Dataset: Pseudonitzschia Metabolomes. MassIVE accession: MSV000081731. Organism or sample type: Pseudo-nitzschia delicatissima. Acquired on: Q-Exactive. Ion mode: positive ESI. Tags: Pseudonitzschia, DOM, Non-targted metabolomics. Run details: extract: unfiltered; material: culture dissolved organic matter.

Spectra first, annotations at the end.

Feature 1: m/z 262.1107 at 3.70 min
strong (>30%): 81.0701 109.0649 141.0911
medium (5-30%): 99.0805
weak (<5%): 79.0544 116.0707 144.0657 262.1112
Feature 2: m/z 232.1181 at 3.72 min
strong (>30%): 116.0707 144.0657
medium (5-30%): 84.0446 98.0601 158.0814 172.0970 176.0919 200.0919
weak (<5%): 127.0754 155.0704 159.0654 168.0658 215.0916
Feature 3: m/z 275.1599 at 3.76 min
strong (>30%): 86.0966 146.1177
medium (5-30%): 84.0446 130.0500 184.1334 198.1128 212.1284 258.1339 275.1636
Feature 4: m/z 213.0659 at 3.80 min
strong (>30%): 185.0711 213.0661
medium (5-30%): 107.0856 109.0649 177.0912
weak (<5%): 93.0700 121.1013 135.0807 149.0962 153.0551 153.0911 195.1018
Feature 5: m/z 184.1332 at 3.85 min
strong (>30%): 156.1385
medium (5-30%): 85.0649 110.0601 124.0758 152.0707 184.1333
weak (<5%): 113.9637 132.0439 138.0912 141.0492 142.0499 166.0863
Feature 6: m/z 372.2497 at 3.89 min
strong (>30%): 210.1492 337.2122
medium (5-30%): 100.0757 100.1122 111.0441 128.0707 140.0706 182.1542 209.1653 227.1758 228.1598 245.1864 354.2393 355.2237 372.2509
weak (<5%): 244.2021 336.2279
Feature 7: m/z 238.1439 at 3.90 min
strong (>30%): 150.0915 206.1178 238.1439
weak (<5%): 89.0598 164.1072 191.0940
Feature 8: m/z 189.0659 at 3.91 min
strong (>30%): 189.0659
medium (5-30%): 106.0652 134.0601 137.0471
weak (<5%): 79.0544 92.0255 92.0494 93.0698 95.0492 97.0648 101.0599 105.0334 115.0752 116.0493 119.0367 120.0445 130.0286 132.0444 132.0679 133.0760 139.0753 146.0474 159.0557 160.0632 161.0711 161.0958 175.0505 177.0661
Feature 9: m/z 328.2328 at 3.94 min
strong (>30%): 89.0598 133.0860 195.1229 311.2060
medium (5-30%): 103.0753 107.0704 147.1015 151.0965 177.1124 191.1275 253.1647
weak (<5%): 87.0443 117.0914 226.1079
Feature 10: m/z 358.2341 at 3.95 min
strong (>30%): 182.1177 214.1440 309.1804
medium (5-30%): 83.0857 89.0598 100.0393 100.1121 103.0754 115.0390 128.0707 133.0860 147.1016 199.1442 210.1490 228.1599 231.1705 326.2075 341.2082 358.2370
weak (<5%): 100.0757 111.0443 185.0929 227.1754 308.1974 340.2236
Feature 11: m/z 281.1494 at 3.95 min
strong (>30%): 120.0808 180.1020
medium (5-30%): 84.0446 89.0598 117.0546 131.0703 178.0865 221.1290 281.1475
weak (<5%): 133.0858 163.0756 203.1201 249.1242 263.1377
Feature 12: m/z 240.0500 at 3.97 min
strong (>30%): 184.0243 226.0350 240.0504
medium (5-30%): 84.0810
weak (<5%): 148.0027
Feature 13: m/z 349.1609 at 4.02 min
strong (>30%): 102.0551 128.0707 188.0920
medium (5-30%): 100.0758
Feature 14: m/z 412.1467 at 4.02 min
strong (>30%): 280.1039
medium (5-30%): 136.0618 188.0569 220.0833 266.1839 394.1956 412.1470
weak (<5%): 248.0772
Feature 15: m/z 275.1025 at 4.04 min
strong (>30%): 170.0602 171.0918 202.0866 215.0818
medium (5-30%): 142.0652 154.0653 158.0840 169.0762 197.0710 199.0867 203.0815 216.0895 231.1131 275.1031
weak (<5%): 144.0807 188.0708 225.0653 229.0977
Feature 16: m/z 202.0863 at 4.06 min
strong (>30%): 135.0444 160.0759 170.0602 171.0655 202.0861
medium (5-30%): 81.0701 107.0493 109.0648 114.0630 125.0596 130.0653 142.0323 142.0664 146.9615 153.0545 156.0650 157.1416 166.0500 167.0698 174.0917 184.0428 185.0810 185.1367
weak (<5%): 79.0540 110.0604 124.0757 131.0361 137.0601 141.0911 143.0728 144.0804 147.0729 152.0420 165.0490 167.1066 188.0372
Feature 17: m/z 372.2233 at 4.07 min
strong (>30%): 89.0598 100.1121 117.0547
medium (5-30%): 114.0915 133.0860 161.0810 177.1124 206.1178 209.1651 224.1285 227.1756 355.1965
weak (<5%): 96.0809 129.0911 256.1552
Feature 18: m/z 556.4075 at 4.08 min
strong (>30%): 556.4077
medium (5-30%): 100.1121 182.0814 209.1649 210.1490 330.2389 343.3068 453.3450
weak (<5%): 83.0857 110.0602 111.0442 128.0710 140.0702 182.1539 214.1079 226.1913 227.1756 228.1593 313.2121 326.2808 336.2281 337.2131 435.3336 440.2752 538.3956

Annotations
1 (262.1107): Composition C11H20NO4S+; not identified further. Class: Carboxylic acids and derivatives.
Fragment ions: 262.1112 C11H20NO4S+ (precursor); 144.0657 C6H10NO3+ (loss of C5H10OS); 141.0911 C8H13O2+ (loss of C3H7NO2S); 109.0649 C7H9O+ (loss of C4H11NO3S); 99.0805 C6H11O+ (loss of C5H9NO3S); 81.0701 C6H9+ (loss of C5H11NO4S)
2 (232.1181): Ion C10H18NO5+, likely [M+H]+ of C10H17NO5; structure open. Class: Carboxylic acids and derivatives.
Fragment ions: 200.0919 C9H14NO4+ (loss of CH4O); 176.0919 C7H14NO4+ (loss of C3H4O); 172.0970 C8H14NO3+ (loss of C2H4O2); 158.0814 C7H12NO3+ (loss of C3H6O2); 144.0657 C6H10NO3+ (loss of C4H8O2); 127.0754 C7H11O2+ (loss of C3H7NO3); 116.0707 C5H10NO2+ (loss of C5H8O3); 98.0601 C5H8NO+ (loss of C5H10O4); 84.0446 C4H6NO+ (loss of C6H12O4)
3 (275.1599): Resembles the [M+H]+ spectrum of gamma-Glutamylleucine (CC(C)CC(N=C(O)CCC(N)C(=O)O)C(=O)O, m/z 261.1445); the precursor differs by +CH2. (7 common, 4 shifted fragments) Ion C12H23N2O5+, neutral C12H22N2O5. Likely change: one more CH2 (methylated form or homolog).
Fragment ions: 275.1636 C12H23N2O5+ (precursor); 258.1339 C12H20NO5+ (loss of NH3); 212.1284 C11H18NO3+ (loss of CH5NO2); 198.1128 C10H16NO3+ (loss of C2H7NO2); 184.1334 C10H18NO2+ (loss of C2H5NO3); 146.1177 C7H16NO2+ (loss of C5H7NO3); 130.0500 C5H8NO3+ (loss of C7H15NO2); 86.0966 C5H12N+ (loss of C7H11NO5); 84.0446 C4H6NO+ (loss of C8H17NO4)
4 (213.0659): Ion C12H9N2O2+, likely [M+H]+ of C12H8N2O2; structure open.
Candidates for C12H8N2O2 [M+H]+, with the chance of each: 0.22 9H-pyrido[3,4-b]indole-3-carboxylic acid, O=C(O)c1cc2c(cn1)[nH]c1ccccc12; 0.78 something else
Fragment ions: 213.0661 C12H9N2O2+ (precursor); 185.0711 C11H9N2O+ (loss of CO)
5 (184.1332): Composition C10H18NO2+; not identified further.
Fragment ions: 184.1333 C10H18NO2+ (precursor); 156.1385 C9H18NO+ (loss of CO); 124.0758 C7H10NO+ (loss of C3H8O); 110.0601 C6H8NO+ (loss of C4H10O); 85.0649 C5H9O+ (loss of C5H9NO)
6 (372.2497): Ion C18H34N3O5+, likely [M+H]+ of C18H33N3O5; structure open. Class: Fatty Acyls.
Fragment ions: 372.2509 C18H34N3O5+ (precursor); 355.2237 C18H31N2O5+ (loss of NH3); 354.2393 C18H32N3O4+ (loss of H2O); 337.2122 C18H29N2O4+ (loss of H2O + NH3); 336.2279 C18H30N3O3+ (loss of 2 H2O); 245.1864 C12H25N2O3+ (loss of C6H9NO2); 244.2021 C12H26N3O2+ (loss of C6H8O3); 228.1598 C12H22NO3+ (loss of C6H12N2O2); 227.1758 C12H23N2O2+ (loss of C6H11NO3); 210.1492 C12H20NO2+ (loss of C6H14N2O3); 209.1653 C12H21N2O+ (loss of C6H13NO4); 182.1542 C11H20NO+ (loss of C7H14N2O4); 140.0706 C7H10NO2+; 128.0707 C6H10NO2+; 111.0441 C6H7O2+; 100.1122 C6H14N+; 100.0757 C5H10NO+
7 (238.1439): Composition C13H20NO3+; not identified further.
Fragment ions: 238.1439 C13H20NO3+ (precursor); 206.1178 C12H16NO2+ (loss of CH4O); 150.0915 C9H12NO+ (loss of C4H8O2)
8 (189.0659): Composition C10H9N2O2+; not identified further.
Fragment ions: 189.0659 C10H9N2O2+ (precursor); 175.0505 C9H7N2O2+ (loss of CH2); 161.0711 C9H9N2O+ (loss of CO); 159.0557 C9H7N2O+ (loss of CH2O); 137.0471 C7H7NO2+•; 134.0601 C8H8NO+ (loss of C2HNO); 133.0760 C8H9N2+ (loss of C2O2); 132.0679 C8H8N2+•; 132.0444 C8H6NO+ (loss of C2H3NO); 120.0445 C7H6NO+ (loss of C3H3NO); 116.0493 C8H6N+ (loss of C2H3NO2); 106.0652 C7H8N+ (loss of C3HNO2); 105.0334 C7H5O+ (loss of C3H4N2O); 95.0492 C6H7O+ (loss of C4H2N2O); 93.0698 C7H9+ (loss of C3N2O2); 92.0494 C6H6N+ (loss of C4H3NO2); 79.0544 C6H7+ (loss of C4H2N2O2)
9 (328.2328): Ion C14H34NO7+, likely [M+NH4]+ of C14H30O7; structure open. Class: Organooxygen compounds.
Candidates for C14H30O7 [M+NH4]+, with the chance of each: 0.10 OCCCOCCOCCOCCOCCOCCCO; 0.05 OCCCOCCCOCCOCCOCCOCCO (in silico); 0.04 CC(O)COC(C)COCCOCCOCCOCCO (in silico); 0.81 something else
Fragment ions: 311.2060 C14H31O7+ (loss of NH3); 253.1647 C11H25O6+ (loss of C3H9NO); 195.1229 C8H19O5+ (loss of C6H15NO2); 177.1124 C8H17O4+ (loss of C6H17NO3); 151.0965 C6H15O4+ (loss of C8H19NO3); 147.1015 C7H15O3+ (loss of C7H19NO4); 133.0860 C6H13O3+ (loss of C8H21NO4); 107.0704 C4H11O3+; 103.0753 C5H11O2+; 89.0598 C4H9O2+; 87.0443 C4H7O2+
10 (358.2341): Ion C17H32N3O5+, likely [M+H]+ of C17H31N3O5; structure open.
Fragment ions: 358.2370 C17H32N3O5+ (precursor); 341.2082 C17H29N2O5+ (loss of NH3); 326.2075 C16H28N3O4+ (loss of CH4O); 309.1804 C16H25N2O4+ (loss of CH7NO); 231.1705 C11H23N2O3+ (loss of C6H9NO2); 228.1599 C12H22NO3+ (loss of C5H10N2O2); 214.1440 C11H20NO3+ (loss of C6H12N2O2); 210.1490 C12H20NO2+ (loss of C5H12N2O3); 199.1442 C10H19N2O2+ (loss of C7H13NO3); 182.1177 C10H16NO2+ (loss of C7H16N2O3); 147.1016 C7H15O3+; 128.0707 C6H10NO2+; 115.0390 C5H7O3+; 111.0443 C6H7O2+; 103.0754 C5H11O2+; 100.1121 C6H14N+; 100.0393 C4H6NO2+; 83.0857 C6H11+
11 (281.1494): Ion C14H21N2O4+, likely [M+H]+ of C14H20N2O4; structure open. Class: Carboxylic acids and derivatives.
Candidates for C14H20N2O4 [M+H]+, with the chance of each: 0.17 COC(=O)C(Cc1ccccc1)NC(=O)C(N)C(C)O (in silico); 0.83 something else
Fragment ions: 281.1475 C14H21N2O4+ (precursor); 221.1290 C12H17N2O2+ (loss of C2H4O2); 180.1020 C10H14NO2+ (loss of C4H7NO2); 178.0865 C10H12NO2+ (loss of C4H9NO2); 163.0756 C10H11O2+ (loss of C4H10N2O2); 131.0703 C6H11O3+ (loss of C8H10N2O); 120.0808 C8H10N+ (loss of C6H11NO4); 117.0546 C5H9O3+ (loss of C9H12N2O); 84.0446 C4H6NO+ (loss of C10H15NO3)
12 (240.0500): Tentative composition C10H10NO6+.
Candidates for C10H9NO6 [M+H]+, with the chance of each: 0.41 2,6-bis(methoxycarbonyl)pyridine-4-carboxylic acid, COC(=O)c1cc(C(=O)O)cc(C(=O)OC)n1; 0.05 4,6-bis(methoxycarbonyl)pyridine-2-carboxylic acid, COC(=O)c1cc(C(=O)O)nc(C(=O)OC)c1; 0.54 something else
Fragment ions: 240.0504 C10H10NO6+ (precursor); 226.0350 C9H8NO6+ (loss of CH2); 184.0243 C7H6NO5+ (loss of C3H4O)
13 (349.1609): Ion C14H25N2O8+, likely [M+H]+ of C14H24N2O8; structure open. Class: Carboxylic acids and derivatives.
Candidates for C14H24N2O8 [M+H]+, with the chance of each: 0.30 O=C(O)CCN(CCC(=O)O)CCN(CCC(=O)O)CCC(=O)O; 0.27 COC(=O)CN(CCN(CC(=O)OC)CC(=O)OC)CC(=O)OC; 0.43 something else
Fragment ions: 188.0920 C8H14NO4+ (loss of C6H11NO4); 128.0707 C6H10NO2+; 102.0551 C4H8NO2+; 100.0758 C5H10NO+
14 (412.1467): Ion C16H22N5O8+, likely [M+H]+ of C16H21N5O8; structure open. Class: Purine nucleosides.
Candidates for C16H21N5O8 [M+H]+, with the chance of each: 0.17 COC(=O)CC(Nc1ncnc2c1ncn2C1OC(CO)C(O)C1O)C(=O)OC (in silico); 0.83 something else
Fragment ions: 412.1470 C16H22N5O8+ (precursor); 280.1039 C11H14N5O4+ (loss of C5H8O4); 220.0833 C9H10N5O2+ (loss of C7H12O6); 188.0569 C8H6N5O+; 136.0618 C5H6N5+
15 (275.1025): Ion C14H15N2O4+, likely [M+H]+ of C14H14N2O4; structure open.
Fragment ions: 275.1031 C14H15N2O4+ (precursor); 231.1131 C13H15N2O2+ (loss of CO2); 229.0977 C13H13N2O2+ (loss of CH2O2); 215.0818 C12H11N2O2+ (loss of C2H4O2); 203.0815 C11H11N2O2+ (loss of C3H4O2); 202.0866 C12H12NO2+ (loss of C2H3NO2); 199.0867 C12H11N2O+ (loss of C2H4O3); 197.0710 C12H9N2O+ (loss of C2H6O3); 171.0918 C11H11N2+ (loss of C3H4O4); 170.0602 C11H8NO+ (loss of C3H7NO3); 169.0762 C11H9N2+ (loss of C3H6O4); 154.0653 C11H8N+ (loss of C3H7NO4); 144.0807 C10H10N+ (loss of C4H5NO4); 142.0652 C10H8N+ (loss of C4H7NO4)
16 (202.0863): Composition C12H12NO2+; not identified further.
Fragment ions: 202.0861 C12H12NO2+ (precursor); 174.0917 C11H12NO+ (loss of CO); 170.0602 C11H8NO+ (loss of CH4O); 160.0759 C10H10NO+ (loss of C2H2O); 144.0804 C10H10N+ (loss of C2H2O2); 137.0601 C8H9O2+ (loss of C4H3N); 135.0444 C8H7O2+ (loss of C4H5N); 130.0653 C9H8N+ (loss of C3H4O2); 125.0596 C7H9O2+ (loss of C5H3N); 109.0648 C7H9O+ (loss of C5H3NO); 107.0493 C7H7O+ (loss of C5H5NO); 81.0701 C6H9+ (loss of C6H3NO2)
17 (372.2233): Composition C15H34NO9+; not identified further. Class: Carboxylic acids and derivatives.
Fragment ions: 355.1965 C15H31O9+ (loss of NH3); 256.1552 C13H22NO4+ (loss of C2H12O5); 224.1285 C12H18NO3+ (loss of C3H16O6); 177.1124 C8H17O4+ (loss of C7H17NO5); 161.0810 C7H13O4+; 133.0860 C6H13O3+; 129.0911 C7H13O2+; 117.0547 C5H9O3+; 89.0598 C4H9O2+
18 (556.4075): Ion C28H54N5O6+, likely [M+H]+ of C28H53N5O6; structure open. Class: Carboxylic acids and derivatives.
Fragment ions: 556.4077 C28H54N5O6+ (precursor); 538.3956 C28H52N5O5+ (loss of H2O); 453.3450 C24H45N4O4+ (loss of C4H9NO2); 440.2752 C22H38N3O6+ (loss of C6H16N2); 435.3336 C24H43N4O3+ (loss of C4H11NO3); 343.3068 C18H39N4O2+; 337.2131 C18H29N2O4+; 336.2281 C18H30N3O3+; 330.2389 C16H32N3O4+; 326.2808 C18H36N3O2+; 313.2121 C16H29N2O4+; 228.1593 C12H22NO3+; 227.1756 C12H23N2O2+; 226.1913 C12H24N3O+; 214.1079 C10H16NO4+; 210.1490 C12H20NO2+; 209.1649 C12H21N2O+; 182.1539 C11H20NO+; 182.0814 C9H12NO3+; 140.0702 C7H10NO2+; 128.0710 C6H10NO2+; 111.0442 C6H7O2+; 110.0602 C6H8NO+; 100.1121 C6H14N+; 83.0857 C6H11+
